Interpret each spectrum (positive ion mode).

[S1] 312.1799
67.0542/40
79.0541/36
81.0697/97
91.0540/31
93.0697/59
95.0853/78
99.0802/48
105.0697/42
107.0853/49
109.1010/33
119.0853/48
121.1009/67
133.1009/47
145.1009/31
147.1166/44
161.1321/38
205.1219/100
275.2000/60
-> The ion is C16H26NO5+. Elutes at 4.0 min.
Peak formulas, by exact mass: 205.1219: C13H17O2+ (C3H9NO3 lost); 161.1321: C12H17+ (C4H9NO5 lost); 147.1166: C11H15+ (C5H11NO5 lost); 145.1009: C11H13+ (C5H13NO5 lost); 133.1009: C10H13+ (C6H13NO5 lost); 119.0853: C9H11+ (C7H15NO5 lost); 109.1010: C8H13+; 107.0853: C8H11+; 105.0697: C8H9+; 99.0802: C6H11O+; 95.0853: C7H11+; 93.0697: C7H9+; 91.0540: C7H7+; 81.0697: C6H9+; 79.0541: C6H7+; 67.0542: C5H7+

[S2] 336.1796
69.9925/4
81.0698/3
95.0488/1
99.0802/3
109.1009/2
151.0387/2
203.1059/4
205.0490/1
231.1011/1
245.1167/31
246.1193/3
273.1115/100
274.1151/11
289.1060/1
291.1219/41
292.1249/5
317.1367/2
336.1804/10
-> Likely formula C18H22O5 ([M+NH4]+, ion C18H26NO5+). Elutes at 4.1 min.
Peak formulas, by exact mass: 336.1804: C18H26NO5+ precursor; 291.1219: C16H19O5+ (C2H7N lost); 273.1115: C16H17O4+ (C2H9NO lost); 245.1167: C15H17O3+ (C3H9NO2 lost); 203.1059: C13H15O2+ (C5H11NO3 lost)

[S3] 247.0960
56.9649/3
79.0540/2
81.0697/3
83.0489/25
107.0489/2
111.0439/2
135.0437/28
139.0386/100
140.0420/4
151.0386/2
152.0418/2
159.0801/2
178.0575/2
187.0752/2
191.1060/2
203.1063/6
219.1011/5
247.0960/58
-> The ion is C14H15O4+. Elutes at 4.1 min.
Peak formulas, by exact mass: 247.0960: C14H15O4+ precursor; 219.1011: C13H15O3+ (CO lost); 203.1063: C13H15O2+ (CO2 lost); 139.0386: C7H7O3+ (C7H8O lost); 135.0437: C8H7O2+ (C6H8O2 lost); 83.0489: C5H7O+ (C9H8O3 lost)

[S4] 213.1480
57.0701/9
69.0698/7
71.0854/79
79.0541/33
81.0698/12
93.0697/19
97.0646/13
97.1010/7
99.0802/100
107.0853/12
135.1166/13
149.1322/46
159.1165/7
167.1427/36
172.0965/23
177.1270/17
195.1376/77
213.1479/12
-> Likely formula C12H20O3 ([M+H]+, ion C12H21O3+). Elutes at 4.1 min.
Peak formulas, by exact mass: 213.1479: C12H21O3+ precursor; 195.1376: C12H19O2+ (H2O lost); 177.1270: C12H17O+ (2 H2O lost); 167.1427: C11H19O+ (CH2O2 lost); 159.1165: C12H15+ (3 H2O lost); 149.1322: C11H17+ (CH2O2 + H2O lost); 135.1166: C10H15+ (C2H6O3 lost); 107.0853: C8H11+ (C4H10O3 lost); 99.0802: C6H11O+ (C6H10O2 lost); 97.1010: C7H13+ (C5H8O3 lost); 97.0646: C6H9O+ (C6H12O2 lost); 93.0697: C7H9+ (C5H12O3 lost); 81.0698: C6H9+ (C6H12O3 lost); 79.0541: C6H7+ (C6H14O3 lost); 71.0854: C5H11+ (C7H10O3 lost); 69.0698: C5H9+ (C7H12O3 lost); 57.0701: C4H9+ (C8H12O3 lost)

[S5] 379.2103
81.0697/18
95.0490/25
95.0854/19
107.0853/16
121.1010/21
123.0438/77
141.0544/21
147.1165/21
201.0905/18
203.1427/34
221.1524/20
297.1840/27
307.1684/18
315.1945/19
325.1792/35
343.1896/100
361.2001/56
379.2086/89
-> Likely formula C21H30O6 ([M+H]+, ion C21H31O6+). Elutes at 4.1 min.
Peak formulas, by exact mass: 379.2086: C21H31O6+ precursor; 361.2001: C21H29O5+ (H2O lost); 343.1896: C21H27O4+ (2 H2O lost); 325.1792: C21H25O3+ (3 H2O lost); 315.1945: C20H27O3+ (CH2O2 + H2O lost); 307.1684: C21H23O2+ (H8O4 lost); 297.1840: C20H25O2+ (CH6O4 lost); 221.1524: C14H21O2+ (C7H10O4 lost); 203.1427: C14H19O+ (C7H12O5 lost); 201.0905: C13H13O2+ (C8H18O4 lost); 147.1165: C11H15+; 141.0544: C7H9O3+; 123.0438: C7H7O2+; 107.0853: C8H11+; 95.0854: C7H11+; 95.0490: C6H7O+; 81.0697: C6H9+

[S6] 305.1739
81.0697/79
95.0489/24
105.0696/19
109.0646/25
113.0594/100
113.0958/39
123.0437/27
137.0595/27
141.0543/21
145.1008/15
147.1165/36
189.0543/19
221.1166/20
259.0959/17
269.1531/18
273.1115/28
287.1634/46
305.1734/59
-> The ion is C18H25O4+. Elutes at 4.1 min.
Peak formulas, by exact mass: 305.1734: C18H25O4+ precursor; 287.1634: C18H23O3+ (H2O lost); 269.1531: C18H21O2+ (2 H2O lost); 221.1166: C13H17O3+ (C5H8O lost); 189.0543: C11H9O3+ (C7H16O lost); 147.1165: C11H15+ (C7H10O4 lost); 145.1008: C11H13+ (C7H12O4 lost); 141.0543: C7H9O3+ (C11H16O lost); 137.0595: C8H9O2+ (C10H16O2 lost); 123.0437: C7H7O2+ (C11H18O2 lost); 113.0958: C7H13O+ (C11H12O3 lost); 113.0594: C6H9O2+ (C12H16O2 lost); 109.0646: C7H9O+ (C11H16O3 lost); 105.0696: C8H9+; 95.0489: C6H7O+; 81.0697: C6H9+

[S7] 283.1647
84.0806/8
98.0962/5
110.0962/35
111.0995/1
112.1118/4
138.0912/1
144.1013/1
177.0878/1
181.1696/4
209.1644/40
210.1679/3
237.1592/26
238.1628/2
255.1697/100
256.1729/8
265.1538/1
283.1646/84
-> Likely formula C14H22N2O4 ([M+H]+, ion C14H23N2O4+). Class: Carboxylic acids and derivatives. Elutes at 4.1 min.
Peak formulas, by exact mass: 283.1646: C14H23N2O4+ precursor; 255.1697: C13H23N2O3+ (CO lost); 237.1592: C13H21N2O2+ (CH2O2 lost); 209.1644: C12H21N2O+ (C2H2O3 lost); 181.1696: C11H21N2+ (C3H2O4 lost); 110.0962: C7H12N+ (C7H11NO4 lost); 98.0962: C6H12N+ (C8H11NO4 lost); 84.0806: C5H10N+ (C9H13NO4 lost)

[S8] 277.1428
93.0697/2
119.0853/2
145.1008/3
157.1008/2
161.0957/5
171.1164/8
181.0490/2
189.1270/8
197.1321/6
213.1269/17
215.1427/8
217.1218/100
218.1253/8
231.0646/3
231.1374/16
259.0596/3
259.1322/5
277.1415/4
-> The ion is C16H21O4+. Elutes at 4.1 min.
Peak formulas, by exact mass: 277.1415: C16H21O4+ precursor; 259.1322: C16H19O3+ (H2O lost); 231.1374: C15H19O2+ (CH2O2 lost); 217.1218: C14H17O2+ (C2H4O2 lost); 215.1427: C15H19O+ (CH2O3 lost); 213.1269: C15H17O+ (CH2O2 + H2O lost); 197.1321: C15H17+ (CH4O4 lost); 189.1270: C13H17O+ (C3H4O3 lost); 171.1164: C13H15+ (C3H6O4 lost); 161.0957: C11H13O+ (C5H8O3 lost)

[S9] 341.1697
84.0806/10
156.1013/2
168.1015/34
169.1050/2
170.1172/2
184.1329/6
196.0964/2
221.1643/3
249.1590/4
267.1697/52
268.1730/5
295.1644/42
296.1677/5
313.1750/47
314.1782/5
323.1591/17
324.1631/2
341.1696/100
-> Likely formula C16H24N2O6 ([M+H]+, ion C16H25N2O6+). Elutes at 4.2 min.
Peak formulas, by exact mass: 341.1696: C16H25N2O6+ precursor; 323.1591: C16H23N2O5+ (H2O lost); 313.1750: C15H25N2O5+ (CO lost); 295.1644: C15H23N2O4+ (CH2O2 lost); 267.1697: C14H23N2O3+ (C2H2O3 lost); 249.1590: C14H21N2O2+ (C2H4O4 lost); 221.1643: C13H21N2O+ (C3H4O5 lost); 184.1329: C10H18NO2+ (C6H7NO4 lost); 168.1015: C9H14NO2+ (C7H11NO4 lost); 84.0806: C5H10N+

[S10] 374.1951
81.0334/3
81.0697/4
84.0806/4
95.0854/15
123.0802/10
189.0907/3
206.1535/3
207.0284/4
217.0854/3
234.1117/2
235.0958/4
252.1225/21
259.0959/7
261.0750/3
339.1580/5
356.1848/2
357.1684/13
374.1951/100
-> The ion is C21H28NO5+. Elutes at 4.2 min.
Peak formulas, by exact mass: 374.1951: C21H28NO5+ precursor; 357.1684: C21H25O5+ (NH3 lost); 356.1848: C21H26NO4+ (H2O lost); 339.1580: C21H23O4+ (H2O + NH3 lost); 261.0750: C14H13O5+ (C7H15N lost); 259.0959: C15H15O4+ (C6H13NO lost); 252.1225: C13H18NO4+ (C8H10O lost); 235.0958: C13H15O4+ (C8H13NO lost); 234.1117: C13H16NO3+ (C8H12O2 lost); 217.0854: C13H13O3+ (C8H15NO2 lost); 207.0284: C10H7O5+ (C11H21N lost); 206.1535: C13H20NO+ (C8H8O4 lost); 189.0907: C12H13O2+ (C9H15NO3 lost); 123.0802: C8H11O+; 95.0854: C7H11+; 84.0806: C5H10N+; 81.0697: C6H9+; 81.0334: C5H5O+

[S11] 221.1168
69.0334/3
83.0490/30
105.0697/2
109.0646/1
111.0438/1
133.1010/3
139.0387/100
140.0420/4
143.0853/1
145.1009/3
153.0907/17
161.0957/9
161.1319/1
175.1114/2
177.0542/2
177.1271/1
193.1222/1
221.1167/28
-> The ion is C13H17O3+. Class: Pyrans. Elutes at 4.2 min.
Peak formulas, by exact mass: 221.1167: C13H17O3+ precursor; 161.0957: C11H13O+ (C2H4O2 lost); 153.0907: C9H13O2+ (C4H4O lost); 139.0387: C7H7O3+ (C6H10 lost); 83.0490: C5H7O+ (C8H10O2 lost)

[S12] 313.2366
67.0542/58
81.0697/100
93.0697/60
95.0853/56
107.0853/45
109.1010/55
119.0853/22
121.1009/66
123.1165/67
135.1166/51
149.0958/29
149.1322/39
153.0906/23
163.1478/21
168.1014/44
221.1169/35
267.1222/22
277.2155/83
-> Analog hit: FA 18:2;O3 | [M+H-H2O]+ | delta +2.0157 | +H2. That gives C18H33O4+. Treat the relationship as a lead only. Elutes at 4.2 min.
Peak formulas, by exact mass: 277.2155: C18H29O2+ (2 H2O lost); 163.1478: C12H19+ (C6H14O4 lost); 149.1322: C11H17+ (C7H16O4 lost); 149.0958: C10H13O+ (C8H20O3 lost); 135.1166: C10H15+ (C8H18O4 lost); 123.1165: C9H15+ (C9H18O4 lost); 119.0853: C9H11+ (C9H22O4 lost); 109.1010: C8H13+; 107.0853: C8H11+; 95.0853: C7H11+; 93.0697: C7H9+; 81.0697: C6H9+; 67.0542: C5H7+

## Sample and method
Source: Alternaria
Mass spectrometer: Q Exactive
Study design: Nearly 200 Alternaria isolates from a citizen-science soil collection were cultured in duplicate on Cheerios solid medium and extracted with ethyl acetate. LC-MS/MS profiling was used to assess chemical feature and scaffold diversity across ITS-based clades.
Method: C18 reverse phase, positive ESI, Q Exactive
Extract: ethyl acetate
Time: 3 weeks
Material: fungal culture extract
Project: Chemical and Genetic Fungal Diversity
